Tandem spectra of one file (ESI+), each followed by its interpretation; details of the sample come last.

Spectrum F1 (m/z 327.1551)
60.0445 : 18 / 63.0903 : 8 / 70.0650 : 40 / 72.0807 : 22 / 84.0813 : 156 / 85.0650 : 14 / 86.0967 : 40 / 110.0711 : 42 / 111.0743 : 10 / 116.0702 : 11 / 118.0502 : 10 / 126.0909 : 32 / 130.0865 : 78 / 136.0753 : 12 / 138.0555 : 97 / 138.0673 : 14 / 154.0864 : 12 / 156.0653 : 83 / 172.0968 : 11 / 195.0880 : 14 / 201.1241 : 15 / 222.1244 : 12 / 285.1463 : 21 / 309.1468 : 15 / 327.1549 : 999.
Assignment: Tentative composition C15H23N2O6+. Class: Carboxylic acids and derivatives. It comes off at 2.6 min. Energy setting: 30.
Annotated peaks: 60.0445 C2H6NO+; 70.0650 C4H8N+; 72.0807 C4H10N+; 84.0813 C5H10N+; 85.0650 C5H9O+; 86.0967 C5H12N+; 116.0702 C5H10NO2+; 118.0502 C4H8NO3+; 126.0909 C7H12NO+; 130.0865 C6H12NO2+; 136.0753 C8H10NO+; 138.0555 C7H8NO2+; 154.0864 C8H12NO2+; 156.0653 C7H10NO3+; 172.0968 C8H14NO3+; 201.1241 C9H17N2O3+; 327.1549 C15H23N2O6+ precursor

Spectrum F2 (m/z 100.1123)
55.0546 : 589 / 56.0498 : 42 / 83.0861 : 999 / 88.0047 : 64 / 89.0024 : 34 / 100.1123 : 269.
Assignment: Ion formula C6H14N+; adduct and structure open. Class: Organonitrogen compounds. It comes off at 2.6 min. Energy setting: 30.
Annotated peaks: 55.0546 C4H7+; 56.0498 C3H6N+; 83.0861 C6H11+; 100.1123 C6H14N+ precursor

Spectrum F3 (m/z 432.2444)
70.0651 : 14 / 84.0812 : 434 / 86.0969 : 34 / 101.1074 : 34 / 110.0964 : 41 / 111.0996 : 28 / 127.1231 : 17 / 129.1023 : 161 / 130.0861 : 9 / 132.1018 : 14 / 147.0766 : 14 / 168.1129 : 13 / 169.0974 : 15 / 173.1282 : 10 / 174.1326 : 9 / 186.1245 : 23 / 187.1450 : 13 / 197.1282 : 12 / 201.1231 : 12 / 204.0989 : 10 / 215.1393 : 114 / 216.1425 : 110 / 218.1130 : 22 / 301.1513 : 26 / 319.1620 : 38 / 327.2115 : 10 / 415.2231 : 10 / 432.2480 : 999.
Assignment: Likely formula C18H33N5O7 ([M+H]+, ion C18H34N5O7+). It comes off at 2.6 min. Energy setting: 30.
Annotated peaks: 84.0812 C5H10N+; 86.0969 C5H12N+; 101.1074 C5H13N2+; 110.0964 C7H12N+; 129.1023 C6H13N2O+; 186.1245 C8H16N3O2+; 215.1393 C10H19N2O3+; 218.1130 C8H16N3O4+; 301.1513 C12H21N4O5+; 319.1620 C12H23N4O6+; 432.2480 C18H34N5O7+ precursor
Ranked candidates for C18H33N5O7 [M+H]+: CC(C)CC(NC(=O)C(CC(=O)O)NC(=O)CNC(=O)C(N)CCCCN)C(=O)O (in silico), p=0.12; CCC(C)C(NC(=O)C(CC(=O)O)NC(=O)CNC(=O)C(N)CCCCN)C(=O)O (in silico), p=0.03; none of these, p=0.85

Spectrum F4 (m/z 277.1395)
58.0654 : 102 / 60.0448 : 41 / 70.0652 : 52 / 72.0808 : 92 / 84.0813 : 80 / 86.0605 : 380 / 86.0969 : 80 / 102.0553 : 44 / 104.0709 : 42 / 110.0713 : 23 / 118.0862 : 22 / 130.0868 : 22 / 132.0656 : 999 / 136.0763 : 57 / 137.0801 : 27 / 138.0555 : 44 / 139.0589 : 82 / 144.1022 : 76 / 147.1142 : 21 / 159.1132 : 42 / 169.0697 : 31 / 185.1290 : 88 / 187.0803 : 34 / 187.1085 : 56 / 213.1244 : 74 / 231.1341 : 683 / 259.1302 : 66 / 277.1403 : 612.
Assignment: Likely formula C11H20N2O6 ([M+H]+, ion C11H21N2O6+). Class: Carboxylic acids and derivatives. It comes off at 2.6 min. Energy setting: 30.
Annotated peaks: 58.0654 C3H8N+; 60.0448 C2H6NO+; 70.0652 C4H8N+; 72.0808 C4H10N+; 84.0813 C5H10N+; 86.0605 C4H8NO+; 86.0969 C5H12N+; 102.0553 C4H8NO2+; 104.0709 C4H10NO2+; 132.0656 C5H10NO3+; 136.0763 C8H10NO+; 138.0555 C7H8NO2+; 144.1022 C7H14NO2+; 159.1132 C7H15N2O2+; 185.1290 C9H17N2O2+; 187.1085 C8H15N2O3+; 213.1244 C10H17N2O3+; 231.1341 C10H19N2O4+; 277.1403 C11H21N2O6+ precursor

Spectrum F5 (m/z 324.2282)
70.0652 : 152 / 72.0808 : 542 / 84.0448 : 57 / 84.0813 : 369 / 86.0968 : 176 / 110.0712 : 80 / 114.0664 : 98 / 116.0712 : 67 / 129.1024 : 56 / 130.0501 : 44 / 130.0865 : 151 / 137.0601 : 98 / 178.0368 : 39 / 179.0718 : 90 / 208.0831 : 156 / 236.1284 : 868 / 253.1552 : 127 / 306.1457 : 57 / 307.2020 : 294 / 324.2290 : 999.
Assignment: Likely formula C17H29N3O3 ([M+H]+, ion C17H30N3O3+). It comes off at 2.6 min. Energy setting: 30.
Annotated peaks: 70.0652 C4H8N+; 72.0808 C4H10N+; 84.0448 C4H6NO+; 84.0813 C5H10N+; 86.0968 C5H12N+; 110.0712 C5H8N3+; 114.0664 C4H8N3O+; 116.0712 C5H10NO2+; 129.1024 C6H13N2O+; 130.0501 C5H8NO3+; 130.0865 C6H12NO2+; 137.0601 C8H9O2+; 236.1284 C13H18NO3+; 253.1552 C13H21N2O3+; 307.2020 C17H27N2O3+; 324.2290 C17H30N3O3+ precursor
Ranked candidates for C17H29N3O3 [M+H]+: COc1cc(CCC(=O)NCCCNCCCCN)ccc1O (in silico), p=0.19; COc1cc(CCC(=O)NCCCCNCCCN)ccc1O (in silico), p=0.03; none of these, p=0.78

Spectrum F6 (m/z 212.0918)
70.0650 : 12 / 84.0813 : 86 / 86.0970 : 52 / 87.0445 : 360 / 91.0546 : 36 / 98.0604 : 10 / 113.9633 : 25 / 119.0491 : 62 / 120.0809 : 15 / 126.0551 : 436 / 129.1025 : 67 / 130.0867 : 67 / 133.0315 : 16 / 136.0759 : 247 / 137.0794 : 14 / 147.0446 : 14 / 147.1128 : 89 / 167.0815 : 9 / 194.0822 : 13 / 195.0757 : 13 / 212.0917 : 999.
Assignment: Likely formula C10H13NO4 ([M+H]+, ion C10H14NO4+). It comes off at 2.6 min. Energy setting: 30.
Annotated peaks: 84.0813 C5H10N+; 87.0445 C4H7O2+; 91.0546 C7H7+; 119.0491 C8H7O+; 126.0551 C6H8NO2+; 130.0867 C6H12NO2+; 136.0759 C8H10NO+; 212.0917 C10H14NO4+ precursor

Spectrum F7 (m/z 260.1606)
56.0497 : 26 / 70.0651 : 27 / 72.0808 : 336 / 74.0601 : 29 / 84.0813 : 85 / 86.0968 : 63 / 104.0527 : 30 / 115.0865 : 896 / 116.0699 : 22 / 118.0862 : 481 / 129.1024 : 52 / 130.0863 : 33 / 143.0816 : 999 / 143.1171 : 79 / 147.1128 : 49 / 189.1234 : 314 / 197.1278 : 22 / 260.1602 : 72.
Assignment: Likely formula C11H21N3O4 ([M+H]+, ion C11H22N3O4+). It comes off at 2.6 min. Energy setting: 30.
Annotated peaks: 72.0808 C4H10N+; 84.0813 C5H10N+; 86.0968 C5H12N+; 115.0865 C5H11N2O+; 118.0862 C5H12NO2+; 129.1024 C6H13N2O+; 143.0816 C6H11N2O2+; 143.1171 C7H15N2O+; 147.1128 C6H15N2O2+; 189.1234 C8H17N2O3+; 260.1602 C11H22N3O4+ precursor
Ranked candidates for C11H21N3O4 [M+H]+: Ala-Ala-Val, CC(N)C(=O)NC(C)C(=O)NC(C(=O)O)C(C)C, p=0.30; none of these, p=0.70

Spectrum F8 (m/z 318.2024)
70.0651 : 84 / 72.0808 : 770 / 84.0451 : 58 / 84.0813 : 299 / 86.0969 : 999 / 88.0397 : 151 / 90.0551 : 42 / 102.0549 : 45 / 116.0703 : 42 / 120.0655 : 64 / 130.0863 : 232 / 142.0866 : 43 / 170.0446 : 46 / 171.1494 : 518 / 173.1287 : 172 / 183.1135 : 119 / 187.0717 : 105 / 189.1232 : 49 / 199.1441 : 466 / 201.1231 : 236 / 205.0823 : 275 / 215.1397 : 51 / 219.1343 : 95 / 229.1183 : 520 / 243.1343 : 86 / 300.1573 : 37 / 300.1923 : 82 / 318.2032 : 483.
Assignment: Likely formula C14H27N3O5 ([M+H]+, ion C14H28N3O5+). It comes off at 2.6 min. Energy setting: 30.
Annotated peaks: 70.0651 C4H8N+; 72.0808 C4H10N+; 84.0451 C4H6NO+; 84.0813 C5H10N+; 86.0969 C5H12N+; 88.0397 C3H6NO2+; 90.0551 C3H8NO2+; 102.0549 C4H8NO2+; 116.0703 C5H10NO2+; 120.0655 C4H10NO3+; 130.0863 C6H12NO2+; 142.0866 C7H12NO2+; 170.0446 C7H8NO4+; 171.1494 C9H19N2O+; 173.1287 C8H17N2O2+; 183.1135 C9H15N2O2+; 187.0717 C7H11N2O4+; 189.1232 C8H17N2O3+; 199.1441 C10H19N2O2+; 201.1231 C9H17N2O3+; 205.0823 C7H13N2O5+; 215.1397 C10H19N2O3+; 219.1343 C9H19N2O4+; 229.1183 C10H17N2O4+; 243.1343 C11H19N2O4+; 300.1923 C14H26N3O4+; 318.2032 C14H28N3O5+ precursor

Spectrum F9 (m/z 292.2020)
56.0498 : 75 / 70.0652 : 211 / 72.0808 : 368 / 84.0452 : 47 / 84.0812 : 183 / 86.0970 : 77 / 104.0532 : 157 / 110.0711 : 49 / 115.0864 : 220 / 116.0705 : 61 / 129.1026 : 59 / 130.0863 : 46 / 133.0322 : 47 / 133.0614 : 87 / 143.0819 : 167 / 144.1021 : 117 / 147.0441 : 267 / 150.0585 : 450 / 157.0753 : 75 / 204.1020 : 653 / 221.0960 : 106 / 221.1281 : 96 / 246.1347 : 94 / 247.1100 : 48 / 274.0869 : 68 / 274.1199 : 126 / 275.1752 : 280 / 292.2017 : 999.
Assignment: Likely formula C16H25N3O2 ([M+H]+, ion C16H26N3O2+). It comes off at 2.6 min. Energy setting: 30.
Annotated peaks: 56.0498 C3H6N+; 70.0652 C4H8N+; 72.0808 C4H10N+; 84.0452 C4H6NO+; 84.0812 C5H10N+; 86.0970 C5H12N+; 110.0711 C5H8N3+; 115.0864 C5H11N2O+; 116.0705 C5H10NO2+; 129.1026 C6H13N2O+; 130.0863 C6H12NO2+; 143.0819 C6H11N2O2+; 144.1021 C7H14NO2+; 147.0441 C9H7O2+; 157.0753 C10H9N2+; 204.1020 C12H14NO2+; 221.1281 C12H17N2O2+; 275.1752 C16H23N2O2+; 292.2017 C16H26N3O2+ precursor
Ranked candidates for C16H25N3O2 [M+H]+: NCCCCNCCCNC(=O)C=Cc1ccc(O)cc1 (in silico), p=0.08; p-Coumaroyl spermidine, NCCCNCCCCNC(=O)C=Cc1ccc(O)cc1, p=0.05; none of these, p=0.87

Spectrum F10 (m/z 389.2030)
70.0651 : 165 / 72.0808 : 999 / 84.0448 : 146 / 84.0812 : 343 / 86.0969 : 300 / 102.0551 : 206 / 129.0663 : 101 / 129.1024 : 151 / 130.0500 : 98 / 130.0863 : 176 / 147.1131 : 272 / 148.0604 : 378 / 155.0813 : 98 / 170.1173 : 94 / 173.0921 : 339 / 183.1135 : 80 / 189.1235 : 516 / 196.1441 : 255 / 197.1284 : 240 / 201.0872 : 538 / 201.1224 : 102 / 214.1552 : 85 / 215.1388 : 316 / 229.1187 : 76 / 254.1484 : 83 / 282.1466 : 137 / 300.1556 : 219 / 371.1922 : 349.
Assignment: Likely formula C16H28N4O7 ([M+H]+, ion C16H29N4O7+). It comes off at 2.7 min. Energy setting: 30.
Annotated peaks: 70.0651 C4H8N+; 72.0808 C4H10N+; 84.0448 C4H6NO+; 84.0812 C5H10N+; 86.0969 C5H12N+; 102.0551 C4H8NO2+; 129.0663 C5H9N2O2+; 129.1024 C6H13N2O+; 130.0500 C5H8NO3+; 130.0863 C6H12NO2+; 147.1131 C6H15N2O2+; 148.0604 C5H10NO4+; 155.0813 C7H11N2O2+; 170.1173 C9H16NO2+; 173.0921 C7H13N2O3+; 183.1135 C9H15N2O2+; 189.1235 C8H17N2O3+; 196.1441 C10H18N3O+; 197.1284 C10H17N2O2+; 201.0872 C8H13N2O4+; 214.1552 C10H20N3O2+; 215.1388 C10H19N2O3+; 229.1187 C10H17N2O4+; 300.1556 C13H22N3O5+; 371.1922 C16H27N4O6+

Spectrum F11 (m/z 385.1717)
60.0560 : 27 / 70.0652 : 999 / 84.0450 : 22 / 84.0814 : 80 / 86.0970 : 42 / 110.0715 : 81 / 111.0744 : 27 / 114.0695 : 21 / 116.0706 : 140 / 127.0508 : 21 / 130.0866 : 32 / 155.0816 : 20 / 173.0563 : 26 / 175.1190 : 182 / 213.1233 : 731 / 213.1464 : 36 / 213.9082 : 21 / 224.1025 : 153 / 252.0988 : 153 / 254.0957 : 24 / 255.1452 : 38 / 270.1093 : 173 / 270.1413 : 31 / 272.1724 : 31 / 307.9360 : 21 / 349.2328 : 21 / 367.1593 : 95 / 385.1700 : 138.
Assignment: Likely formula C16H24N4O7 ([M+H]+, ion C16H25N4O7+). Class: Polypeptides. It comes off at 2.7 min. Energy setting: 30.
Annotated peaks: 70.0652 C4H8N+; 84.0814 C5H10N+; 86.0970 C5H12N+; 110.0715 C5H8N3+; 116.0706 C5H10NO2+; 175.1190 C6H15N4O2+; 213.1233 C10H17N2O3+; 224.1025 C10H14N3O3+; 252.0988 C11H14N3O4+; 270.1093 C11H16N3O5+; 385.1700 C16H25N4O7+ precursor
Ranked candidates for C16H24N4O7 [M+H]+: NC(CC(=O)O)C(=O)NCC(=O)N1CCCC1C(=O)N1CCCC1C(=O)O (in silico), p=0.19; none of these, p=0.81

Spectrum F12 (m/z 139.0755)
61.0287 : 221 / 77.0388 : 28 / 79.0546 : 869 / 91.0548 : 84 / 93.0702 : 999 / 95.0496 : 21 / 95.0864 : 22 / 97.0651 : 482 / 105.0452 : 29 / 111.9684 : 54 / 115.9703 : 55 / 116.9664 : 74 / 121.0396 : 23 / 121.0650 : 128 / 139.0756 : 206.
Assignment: Ion formula C8H11O2+; adduct and structure open. It comes off at 2.7 min. Energy setting: 30.
Annotated peaks: 61.0287 C2H5O2+; 79.0546 C6H7+; 91.0548 C7H7+; 93.0702 C7H9+; 97.0651 C6H9O+; 121.0650 C8H9O+; 139.0756 C8H11O2+ precursor

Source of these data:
Acquired on: Thermo Q Exactive Orbitrap
Study design: Mouse intestinal contents were profiled by untargeted metabolomics to see how enterotoxigenic Bacteroides fragilis and its toxin BFT change the gut metabolome.
Run type: pooled QC
Run details: material: Feces; chromatography: Reversed phase; Thermo Hypersil GOLD aQ (100 x 2.1mm,1.9um)
Title: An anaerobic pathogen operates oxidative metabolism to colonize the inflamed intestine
